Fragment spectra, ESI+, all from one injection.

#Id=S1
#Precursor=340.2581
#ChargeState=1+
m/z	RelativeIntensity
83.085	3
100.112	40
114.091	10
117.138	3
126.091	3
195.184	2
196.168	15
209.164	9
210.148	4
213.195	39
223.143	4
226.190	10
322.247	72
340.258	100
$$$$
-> Composition C18H34N3O3+; not identified further. Likely class: Lactams. Confidence 0.97. Observed at 3.9 min.
Peaks: 83.085 C6H11+; 100.112 C6H14N+; 114.091 C6H12NO+; 117.138 C6H17N2+; 126.091 C7H12NO+; 196.168 C12H22NO+ (C6H12N2O2 lost); 209.164 C12H21N2O+ (C6H13NO2 lost); 210.148 C12H20NO2+ (C6H14N2O lost); 213.195 C12H25N2O+ (C6H9NO2 lost); 223.143 C12H19N2O2+ (C6H15NO lost); 226.190 C12H24N3O+ (C6H10O2 lost); 322.247 C18H32N3O2+ (H2O lost); 340.258 C18H34N3O3+ precursor

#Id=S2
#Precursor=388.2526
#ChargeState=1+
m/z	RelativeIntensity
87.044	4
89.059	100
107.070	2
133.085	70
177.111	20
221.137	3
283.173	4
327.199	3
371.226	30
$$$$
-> Octaethylene glycol, OCCOCCOCCOCCOCCOCCOCCOCCO; C16H34O9, [M+NH4]+. No standard was run. Likely class: Organooxygen compounds. Confidence 0.92. Observed at 3.5 min.
Ranked candidates for C16H34O9 [M+NH4]+: 92% Octaethylene glycol, OCCOCCOCCOCCOCCOCCOCCOCCO; 8% something else
Peaks: 87.044 C4H7O2+; 89.059 C4H9O2+ (*CCOCCO); 133.085 C6H13O3+ (*CCOCCOCCO); 177.111 C8H17O4+ (*CCOCCOCCOCCO); 283.173 C12H27O7+ (*OCCOCCOCCOCCOCCOCCO); 371.226 C16H35O9+ (NH3 lost)

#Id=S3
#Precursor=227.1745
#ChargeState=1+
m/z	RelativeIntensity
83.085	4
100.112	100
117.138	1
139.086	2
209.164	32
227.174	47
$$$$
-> Composition C12H23N2O2+; not identified further. Confidence 1.00. Observed at 3.0 min.
Peaks: 83.085 C6H11+ (C6H12N2O2 lost); 100.112 C6H14N+ (C6H9NO2 lost); 209.164 C12H21N2O+ (H2O lost); 227.174 C12H23N2O2+ precursor

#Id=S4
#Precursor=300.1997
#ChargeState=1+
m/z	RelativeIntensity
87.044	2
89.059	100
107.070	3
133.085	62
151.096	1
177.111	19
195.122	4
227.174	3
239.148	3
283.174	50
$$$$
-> Hexaethylene glycol, OCCOCCOCCOCCOCCOCCO; C12H26O7, [M+NH4]+. No standard was run. Likely class: Organooxygen compounds. Confidence 0.95. Observed at 2.9 min.
Ranked candidates for C12H26O7 [M+NH4]+: 95% Hexaethylene glycol, OCCOCCOCCOCCOCCOCCO; 5% something else
Peaks: 89.059 C4H9O2+ (*CCOCCO); 133.085 C6H13O3+ (*CCOCCOCCO); 283.174 C12H27O7+ (NH3 lost)

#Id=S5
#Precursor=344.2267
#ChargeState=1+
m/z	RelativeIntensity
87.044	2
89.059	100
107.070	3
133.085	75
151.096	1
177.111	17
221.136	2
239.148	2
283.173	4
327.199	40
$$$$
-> heptaethylene glycol, OCCOCCOCCOCCOCCOCCOCCO; C14H30O8, [M+NH4]+. No standard was run. Likely class: Organooxygen compounds. Confidence 0.96. Observed at 3.2 min.
Ranked candidates for C14H30O8 [M+NH4]+: 96% heptaethylene glycol, OCCOCCOCCOCCOCCOCCOCCO; 4% something else
Peaks: 89.059 C4H9O2+ (*CCOCCO); 133.085 C6H13O3+ (*CCOCCOCCO); 177.111 C8H17O4+ (*CCOCCOCCOCCO); 327.199 C14H31O8+ (NH3 lost)

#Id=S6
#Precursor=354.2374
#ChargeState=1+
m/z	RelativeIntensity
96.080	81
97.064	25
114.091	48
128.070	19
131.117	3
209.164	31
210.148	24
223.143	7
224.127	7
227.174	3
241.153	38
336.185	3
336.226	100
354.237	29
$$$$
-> Composition C18H32N3O4+; not identified further. Confidence 0.97. Observed at 3.1 min.
Peaks: 96.080 C6H10N+; 97.064 C6H9O+; 114.091 C6H12NO+; 128.070 C6H10NO2+; 209.164 C12H21N2O+ (C6H11NO3 lost); 210.148 C12H20NO2+ (C6H12N2O2 lost); 223.143 C12H19N2O2+ (C6H13NO2 lost); 224.127 C12H18NO3+ (C6H14N2O lost); 241.153 C12H21N2O3+ (C6H11NO lost); 336.226 C18H30N3O3+ (H2O lost); 354.237 C18H32N3O4+ precursor

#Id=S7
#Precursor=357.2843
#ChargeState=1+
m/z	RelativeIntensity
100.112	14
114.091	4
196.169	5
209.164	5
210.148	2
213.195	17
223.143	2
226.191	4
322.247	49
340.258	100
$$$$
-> Composition C18H37N4O3+; not identified further. Confidence 0.99. Observed at 4.0 min.
Peaks: 100.112 C6H14N+; 196.169 C12H22NO+ (C6H15N3O2 lost); 209.164 C12H21N2O+ (C6H16N2O2 lost); 213.195 C12H25N2O+ (C6H12N2O2 lost); 322.247 C18H32N3O2+ (H2O + NH3 lost); 340.258 C18H34N3O3+ (NH3 lost)

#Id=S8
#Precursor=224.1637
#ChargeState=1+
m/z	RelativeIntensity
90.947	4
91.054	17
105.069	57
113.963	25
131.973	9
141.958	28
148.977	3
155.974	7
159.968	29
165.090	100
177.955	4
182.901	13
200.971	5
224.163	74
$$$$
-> Composition C13H22NO2+; not identified further. Confidence 1.00. Observed at 3.0 min.
Peaks: 91.054 C7H7+ (C6H15NO2 lost); 105.069 C8H9+ (C5H13NO2 lost); 165.090 C10H13O2+ (C3H9N lost); 224.163 C13H22NO2+ precursor

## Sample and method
Source given for the study: environmental samples
Mass spectrometer: Q Exactive
Study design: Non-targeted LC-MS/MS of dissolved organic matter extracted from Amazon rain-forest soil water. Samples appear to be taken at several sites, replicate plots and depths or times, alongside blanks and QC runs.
This injection: material: soil dissolved organic matter; method: C18 reverse phase, positive mode, Q Exactive; setting: Amazon rain-forest soil; extract: solid phase extraction (PPL), methanol
Study: Soil DOM
Keywords: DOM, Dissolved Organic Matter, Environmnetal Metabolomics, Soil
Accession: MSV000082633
